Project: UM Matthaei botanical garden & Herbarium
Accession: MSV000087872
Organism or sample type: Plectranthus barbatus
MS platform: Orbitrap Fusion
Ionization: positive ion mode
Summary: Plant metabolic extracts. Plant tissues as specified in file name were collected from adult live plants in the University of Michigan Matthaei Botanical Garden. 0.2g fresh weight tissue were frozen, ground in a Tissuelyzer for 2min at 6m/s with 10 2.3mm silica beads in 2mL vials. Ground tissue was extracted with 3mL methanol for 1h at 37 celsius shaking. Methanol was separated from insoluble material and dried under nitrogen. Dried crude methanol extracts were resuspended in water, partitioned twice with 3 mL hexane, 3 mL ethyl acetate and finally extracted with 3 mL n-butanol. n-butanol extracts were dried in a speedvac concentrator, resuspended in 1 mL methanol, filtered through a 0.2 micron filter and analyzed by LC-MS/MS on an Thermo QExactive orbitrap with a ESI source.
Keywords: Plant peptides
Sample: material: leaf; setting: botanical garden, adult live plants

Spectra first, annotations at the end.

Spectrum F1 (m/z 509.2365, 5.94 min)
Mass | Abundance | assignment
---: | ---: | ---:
81.9557 | 2 | 
161.1409 | 2 | 
237.7693 | 2 | 
243.0482 | 10 | C8H12NaO7+
245.0629 | 11 | C8H14NaO7+
261.1838 | 2 | 
271.0424 | 3 | 
276.7897 | 2 | 
287.0374 | 61 | C9H12NaO9+
289.0530 | 100 | C9H14NaO9+
347.1482 | 5 | C17H24NaO6+
447.2349 | 5 | C23H36NaO7+ (loss of CH2O3)
465.2461 | 6 | C23H38NaO8+ (loss of CO2)
491.2250 | 66 | C24H36NaO9+ (loss of H2O)
509.2362 | 33 | C24H38NaO10+ (precursor)
Spectrum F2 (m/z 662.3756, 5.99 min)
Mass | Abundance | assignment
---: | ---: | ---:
57.0342 | 3 | 
59.8971 | 3 | 
69.0342 | 6 | C4H5O+
73.0293 | 5 | C3H5O2+
74.9573 | 3 | 
85.0290 | 88 | C4H5O2+
91.0393 | 9 | C3H7O3+
95.0861 | 6 | C7H11+
97.0290 | 14 | C5H5O2+
109.0287 | 5 | C6H5O2+
109.1018 | 5 | C8H13+
109.8474 | 4 | 
127.0391 | 42 | C6H7O3+
135.1167 | 8 | C10H15+
145.0496 | 100 | C6H9O4+
163.0599 | 39 | C6H11O5+
203.1790 | 6 | C15H23+
243.2110 | 5 | C18H27+
257.2267 | 14 | C19H29+
285.2216 | 15 | C20H29O+
303.2313 | 45 | C20H31O2+
310.7727 | 5 | 
325.1147 | 8 | 
447.2729 | 5 | 
Spectrum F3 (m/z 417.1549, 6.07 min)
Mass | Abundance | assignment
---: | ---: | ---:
125.0239 | 2 | 
175.0759 | 3 | 
187.1122 | 2 | 
213.0910 | 33 | C14H13O2+
241.0862 | 3 | 
241.1218 | 2 | 
251.1071 | 4 | C17H15O2+
254.0927 | 2 | 
255.1018 | 4 | 
257.0808 | 5 | C15H13O4+
265.1225 | 5 | C18H17O2+
268.1103 | 2 | 
269.1171 | 41 | C17H17O3+
271.0968 | 4 | 
278.0933 | 3 | 
279.1015 | 27 | C18H15O3+
281.0806 | 8 | C17H13O4+
282.0887 | 10 | C17H14O4+•
283.1336 | 4 | C18H19O3+
293.1172 | 38 | C19H17O3+
296.1045 | 7 | 
297.1121 | 100 | C18H17O4+
299.0912 | 10 | C17H15O5+
303.1033 | 2 | 
306.0891 | 4 | 
311.1276 | 60 | C19H19O4+
313.1074 | 2 | 
314.1151 | 3 | 
315.1222 | 3 | 
321.1120 | 26 | C20H17O4+ (loss of C2H8O4)
324.0990 | 12 | C19H16O5+•
329.1383 | 53 | C19H21O5+ (loss of C3H4O3)
339.1226 | 69 | C20H19O5+ (loss of C2H6O3)
342.1096 | 35 | C19H18O6+•
357.1332 | 33 | C20H21O6+ (loss of C2H4O2)
371.1492 | 2 | 
Spectrum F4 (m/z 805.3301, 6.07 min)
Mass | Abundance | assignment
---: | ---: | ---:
108.0449 | 2 | 
108.0812 | 3 | 
136.0759 | 3 | C8H10NO+
138.0914 | 4 | C8H12NO+
166.0863 | 18 | C9H12NO2+
190.0497 | 5 | C10H8NO3+
204.0657 | 34 | C11H10NO3+
269.1283 | 16 | C16H17N2O2+
273.1228 | 7 | C15H17N2O3+
285.1223 | 4 | 
287.1394 | 19 | C16H19N2O3+
297.1236 | 6 | C17H17N2O3+
299.1414 | 5 | 
323.1016 | 5 | 
325.1184 | 32 | C18H17N2O4+
327.1335 | 4 | C18H19N2O4+
343.1279 | 6 | 
357.1444 | 15 | C19H21N2O5+
390.1807 | 4 | C23H24N3O3+
399.1572 | 5 | 
416.1582 | 3 | 
428.1621 | 3 | 
440.1596 | 6 | C26H22N3O4+
446.1709 | 25 | C25H24N3O5+
458.1704 | 68 | C26H24N3O5+
460.1851 | 3 | 
487.1721 | 5 | C24H27N2O9+
490.1992 | 15 | 
565.2456 | 4 | 
569.2401 | 12 | 
583.2577 | 5 | 
593.2392 | 14 | 
611.2493 | 100 | 
626.2466 | 3 | 
643.2742 | 9 | 
773.3071 | 13 | 
Spectrum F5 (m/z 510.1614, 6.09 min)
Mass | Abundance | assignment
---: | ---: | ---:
69.0341 | 1 | 
73.0290 | 1 | 
81.0341 | 2 | 
85.0289 | 14 | C4H5O2+
87.0082 | 2 | 
91.0547 | 100 | C7H7+
97.0289 | 9 | C5H5O2+
99.0446 | 3 | 
105.0186 | 8 | C3H5O4+
109.0288 | 8 | C6H5O2+
115.0392 | 1 | 
127.0391 | 22 | C6H7O3+
145.0496 | 13 | C6H9O4+
159.0290 | 6 | C6H7O5+
163.0390 | 1 | 
167.0340 | 3 | 
213.0394 | 2 | 
227.0694 | 2 | 
231.0503 | 4 | 
245.0817 | 1 | 
289.0518 | 1 | 
290.0548 | 1 | 
466.2478 | 2 | 
492.2305 | 1 | 
Spectrum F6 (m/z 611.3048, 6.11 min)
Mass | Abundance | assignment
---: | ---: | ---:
50.0146 | 1 | 
54.9852 | 1 | 
82.8822 | 1 | 
245.0630 | 5 | C8H14NaO7+
258.1009 | 1 | 
273.9799 | 1 | 
289.0533 | 13 | C9H14NaO9+
327.2290 | 5 | C20H32NaO2+
345.2402 | 11 | C20H34NaO3+
359.0219 | 2 | 
363.2508 | 4 | C20H36NaO4+
437.2490 | 1 | 
451.2058 | 1 | 
479.2630 | 6 | C24H40NaO8+
489.2854 | 3 | 
507.2925 | 6 | C26H44NaO8+
523.2518 | 25 | C25H40NaO10+ (loss of C4H8O2)
524.6036 | 2 | 
525.2318 | 4 | 
525.3048 | 4 | 
531.2944 | 14 | C28H44NaO8+ (loss of CH4O4)
549.3025 | 32 | C28H46NaO9+ (loss of CH2O3)
567.3134 | 21 | C28H48NaO10+ (loss of CO2)
575.2829 | 52 | 
593.2932 | 100 | C29H46NaO11+ (loss of H2O)
611.3035 | 58 | C29H48NaO12+ (precursor)
Spectrum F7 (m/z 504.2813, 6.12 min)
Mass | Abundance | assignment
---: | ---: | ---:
59.9851 | 4 | 
64.9352 | 3 | 
68.0701 | 4 | 
69.0344 | 6 | C4H5O+
69.0703 | 5 | C5H9+
81.0704 | 19 | C6H9+
85.0289 | 35 | C4H5O2+
87.0081 | 7 | C3H3O3+
88.0945 | 4 | 
93.0703 | 13 | C7H9+
95.0860 | 29 | C7H11+
97.0287 | 14 | C5H5O2+
105.0185 | 21 | C3H5O4+
105.0702 | 9 | C8H9+
107.0861 | 29 | C8H11+
108.8743 | 5 | 
109.0286 | 15 | C6H5O2+
109.1012 | 36 | C8H13+
119.0857 | 18 | C9H11+
121.1013 | 11 | C9H13+
123.1170 | 7 | C9H15+
127.0392 | 47 | C6H7O3+
133.1013 | 15 | C10H13+
135.1170 | 18 | C10H15+
145.0496 | 17 | C6H9O4+
147.1168 | 37 | C11H15+
159.0294 | 23 | C6H7O5+
161.1322 | 16 | C12H17+
163.1485 | 7 | C12H19+
175.1475 | 6 | C13H19+
203.1795 | 100 | C15H23+
221.1904 | 13 | C15H25O+
231.0495 | 9 | C9H11O7+
338.0971 | 8 | 
338.1320 | 6 | 
425.4658 | 6 | 
Spectrum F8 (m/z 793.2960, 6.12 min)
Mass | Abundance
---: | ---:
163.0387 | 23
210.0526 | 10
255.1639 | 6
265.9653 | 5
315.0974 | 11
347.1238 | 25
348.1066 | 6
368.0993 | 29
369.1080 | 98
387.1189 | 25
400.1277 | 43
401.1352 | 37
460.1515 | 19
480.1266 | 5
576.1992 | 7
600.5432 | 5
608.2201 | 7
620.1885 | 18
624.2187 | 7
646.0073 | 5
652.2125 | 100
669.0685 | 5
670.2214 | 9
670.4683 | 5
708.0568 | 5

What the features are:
F1 (509.2365): C24H38NaO10+; most likely C24H38O10 as [M+Na]+. No structure assigned. Confidence 0.97.
F2 (662.3756): C32H56NO13+; most likely C32H52O13 as [M+NH4]+. No structure assigned. Class: Prenol lipids. Confidence 0.97.
F3 (417.1549): The ion is C22H25O8+. Confidence 1.00.
F4 (805.3301): Neutral formula C41H48N4O13 ([M+H]+); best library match Ep-PxB-5, SMILES O=C(O)CCc1c(C2c3[nH]c(Cc4[nH]c(C=O)c(C)c4CCOC4OC(CO)C(O)C(O)C4O)c(C)c3C(=O)C2C(=O)OC)[nH]c(C=C2NC(=O)C(C=C)=C2C)c1C. Regioisomers cannot be ruled out by MS2.
F5 (510.1614): C23H28NO12+; most likely C23H24O12 as [M+NH4]+. No structure assigned.
F6 (611.3048): C29H48NaO12+; most likely C29H48O12 as [M+Na]+. No structure assigned. Class: Prenol lipids.
F7 (504.2813): C24H42NO10+; most likely C24H38O10 as [M+NH4]+. No structure assigned. Class: Prenol lipids. Confidence 0.99.
F8 (793.2960): Unassigned.
